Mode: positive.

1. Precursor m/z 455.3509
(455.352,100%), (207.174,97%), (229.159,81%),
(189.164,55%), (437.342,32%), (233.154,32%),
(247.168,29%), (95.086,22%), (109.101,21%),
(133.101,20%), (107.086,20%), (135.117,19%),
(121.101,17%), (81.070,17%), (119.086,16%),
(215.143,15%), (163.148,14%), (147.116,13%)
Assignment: Composition C30H47O3+; not identified further. Likely class: Prenol lipids. Retention 445 s.
Assigned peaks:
  81.070: C6H9+
  95.086: C7H11+
  107.086: C8H11+
  109.101: C8H13+
  119.086: C9H11+
  133.101: C10H13+
  135.117: C10H15+
  147.116: C11H15+
  163.148: C12H19+
  189.164: C14H21+
  207.174: C14H23O+
  215.143: C15H19O+
  229.159: C16H21O+
  233.154: C15H21O2+
  247.168: C16H23O2+
  437.342: C30H45O2+ (H2O lost)
  455.352: C30H47O3+ (precursor)

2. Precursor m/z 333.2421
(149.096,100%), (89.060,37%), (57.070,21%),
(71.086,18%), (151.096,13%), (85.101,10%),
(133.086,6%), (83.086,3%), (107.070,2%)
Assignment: Composition C21H33O3+; not identified further. Retention 443 s.
Assigned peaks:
  57.070: C4H9+
  71.086: C5H11+
  85.101: C6H13+
  149.096: C10H13O+ (C11H20O2 lost)

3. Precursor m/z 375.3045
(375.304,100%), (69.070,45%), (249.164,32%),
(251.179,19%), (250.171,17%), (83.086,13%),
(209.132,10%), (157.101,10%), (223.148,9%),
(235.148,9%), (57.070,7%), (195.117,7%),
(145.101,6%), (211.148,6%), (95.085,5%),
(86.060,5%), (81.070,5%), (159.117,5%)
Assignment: Composition C28H39+; not identified further. Retention 444 s.
Assigned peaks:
  57.070: C4H9+
  69.070: C5H9+
  81.070: C6H9+
  83.086: C6H11+
  95.085: C7H11+
  145.101: C11H13+
  157.101: C12H13+
  159.117: C12H15+
  195.117: C15H15+ (C13H24 lost)
  209.132: C16H17+ (C12H22 lost)
  211.148: C16H19+ (C12H20 lost)
  223.148: C17H19+ (C11H20 lost)
  235.148: C18H19+ (C10H20 lost)
  249.164: C19H21+ (C9H18 lost)
  250.171: C19H22+•
  251.179: C19H23+ (C9H16 lost)
  375.304: C28H39+ (precursor)

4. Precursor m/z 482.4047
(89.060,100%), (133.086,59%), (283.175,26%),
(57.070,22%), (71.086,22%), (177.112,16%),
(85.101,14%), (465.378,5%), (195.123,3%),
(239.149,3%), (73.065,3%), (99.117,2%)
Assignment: Ion C25H56NO7+, likely [M+NH4]+ of C25H52O7; structure open. Retention 443 s.
Chance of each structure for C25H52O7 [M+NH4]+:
  0.30 CCCCCCCCCCCCCOCCOCCOCCOCCOCCOCCO
  0.11 CC(C)CCCCCCCCCCOCCOCCOCCOCCOCCOCCO
  0.59 other
Assigned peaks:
  57.070: C4H9+
  71.086: C5H11+
  85.101: C6H13+
  283.175: C12H27O7+ (C13H29N lost)
  465.378: C25H53O7+ (NH3 lost)

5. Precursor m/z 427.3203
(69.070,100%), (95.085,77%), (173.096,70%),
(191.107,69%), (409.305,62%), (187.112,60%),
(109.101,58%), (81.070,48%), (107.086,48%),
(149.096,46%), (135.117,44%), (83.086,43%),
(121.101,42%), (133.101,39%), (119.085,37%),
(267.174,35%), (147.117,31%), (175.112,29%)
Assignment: Level 3: related to the [M+H]+ ion of Ergosterol peroxide, CC(C)C(C)C=CC(C)C1CCC2C1(C)CCC1C23C=CC2(CC(O)CCC12C)OO3, with -H2 (-2.0157 Da). 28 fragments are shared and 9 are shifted. Likely C28H42O3, observed as [M+H]+. Likely change: two fewer hydrogens (one more ring or double bond). The scaffold is a hypothesis. Retention 440 s.
Assigned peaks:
  69.070: C5H9+
  81.070: C6H9+
  83.086: C6H11+
  95.085: C7H11+
  107.086: C8H11+
  109.101: C8H13+
  119.085: C9H11+
  133.101: C10H13+
  135.117: C10H15+
  147.117: C11H15+
  149.096: C10H13O+
  173.096: C12H13O+
  175.112: C12H15O+
  187.112: C13H15O+
  191.107: C12H15O2+
  267.174: C19H23O+ (C9H20O2 lost)

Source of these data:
Source given for the study: environmental samples
MS platform: Q Exactive
Method: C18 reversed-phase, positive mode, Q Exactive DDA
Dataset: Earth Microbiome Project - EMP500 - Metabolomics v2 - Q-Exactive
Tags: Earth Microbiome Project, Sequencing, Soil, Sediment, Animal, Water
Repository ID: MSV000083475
